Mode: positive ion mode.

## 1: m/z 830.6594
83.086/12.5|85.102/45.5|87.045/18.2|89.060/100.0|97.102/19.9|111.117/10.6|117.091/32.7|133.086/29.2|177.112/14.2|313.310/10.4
C43H92NO13+; most likely C43H88O13 as [M+NH4]+. No structure assigned. Class: Organooxygen compounds. Confidence 0.93. RT = 10.9 min

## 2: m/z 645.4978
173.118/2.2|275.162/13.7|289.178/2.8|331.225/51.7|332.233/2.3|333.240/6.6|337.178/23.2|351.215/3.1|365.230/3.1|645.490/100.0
Not annotated. RT = 10.9 min

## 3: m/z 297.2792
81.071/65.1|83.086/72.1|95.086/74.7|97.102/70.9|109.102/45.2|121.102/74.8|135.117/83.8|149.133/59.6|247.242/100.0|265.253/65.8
The ion is C19H37O2+. Class: Fatty Acyls. Confidence 1.00. RT = 10.9 min

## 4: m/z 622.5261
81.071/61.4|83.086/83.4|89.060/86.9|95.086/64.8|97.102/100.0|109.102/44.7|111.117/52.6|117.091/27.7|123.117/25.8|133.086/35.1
C34H72NO8+; most likely C34H68O8 as [M+NH4]+. No structure assigned. Confidence 0.88. RT = 11.0 min

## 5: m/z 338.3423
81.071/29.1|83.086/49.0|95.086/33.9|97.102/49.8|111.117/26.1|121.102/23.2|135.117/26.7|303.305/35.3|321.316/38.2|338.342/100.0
C22H44NO+; most likely C22H43NO as [M+H]+. No structure assigned. Class: Fatty Acyls. Confidence 0.97. RT = 11.0 min

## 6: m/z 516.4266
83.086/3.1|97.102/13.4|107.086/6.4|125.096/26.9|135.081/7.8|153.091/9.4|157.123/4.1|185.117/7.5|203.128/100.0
C29H58NO6+; most likely C29H54O6 as [M+NH4]+. No structure assigned. Class: Fatty Acyls. Confidence 1.00. RT = 11.0 min

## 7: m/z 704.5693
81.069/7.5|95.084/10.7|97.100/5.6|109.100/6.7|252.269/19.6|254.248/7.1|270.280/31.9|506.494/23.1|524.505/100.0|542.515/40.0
C39H78NO9+; most likely C39H77NO9 as [M+H]+. No structure assigned. Class: Sphingolipids. Confidence 0.97. RT = 11.0 min

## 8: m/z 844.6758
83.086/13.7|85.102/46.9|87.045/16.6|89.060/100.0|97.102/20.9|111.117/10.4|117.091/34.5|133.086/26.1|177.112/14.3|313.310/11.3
C44H94NO13+; most likely C44H90O13 as [M+NH4]+. No structure assigned. Class: Organooxygen compounds. Confidence 0.94. RT = 11.0 min.
Chance of each structure for C44H90O13 [M+NH4]+: 11% CCCCCCCCCCCCCCOCC(C)OCC(C)OCC(C)OCC(C)OCC(C)OCC(C)OCCOCCOCCOCCOCCOCCO; 89% none of these

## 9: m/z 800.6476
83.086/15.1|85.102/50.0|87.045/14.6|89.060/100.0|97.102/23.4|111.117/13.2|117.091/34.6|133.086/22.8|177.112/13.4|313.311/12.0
C42H90NO12+; most likely C42H86O12 as [M+NH4]+. No structure assigned. Confidence 0.92. RT = 11.1 min.
Chance of each structure for C42H86O12 [M+NH4]+: 25% CCCCCCCCCCCCCCOCC(C)OCC(C)OCC(C)OCC(C)OCC(C)OCC(C)OCCOCCOCCOCCOCCO; 75% none of these

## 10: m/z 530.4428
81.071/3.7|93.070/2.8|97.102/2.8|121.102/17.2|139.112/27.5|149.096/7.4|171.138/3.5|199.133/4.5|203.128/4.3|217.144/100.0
C30H60NO6+; most likely C30H56O6 as [M+NH4]+. No structure assigned. Class: Fatty Acyls. Confidence 0.98. RT = 11.1 min

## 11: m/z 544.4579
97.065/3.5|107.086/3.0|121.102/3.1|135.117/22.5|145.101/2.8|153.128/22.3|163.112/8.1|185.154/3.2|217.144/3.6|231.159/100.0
C31H62NO6+; most likely C31H58O6 as [M+NH4]+. No structure assigned. Class: Fatty Acyls. Confidence 0.99. RT = 11.3 min

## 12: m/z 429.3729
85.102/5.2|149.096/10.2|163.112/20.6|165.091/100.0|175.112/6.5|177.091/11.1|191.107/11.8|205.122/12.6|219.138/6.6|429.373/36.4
The ion is C29H49O2+. Class: Prenol lipids. Confidence 0.99. RT = 11.4 min

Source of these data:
Source: Mus musculus
Mass spectrometer: Q Exactive
Preparation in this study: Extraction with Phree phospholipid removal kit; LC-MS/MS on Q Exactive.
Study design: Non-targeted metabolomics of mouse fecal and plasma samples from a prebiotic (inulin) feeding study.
Extract: Phree phospholipid removal kit
Material: feces
Treatment: inulin prebiotic
Study: Plasma and Fecal Samples
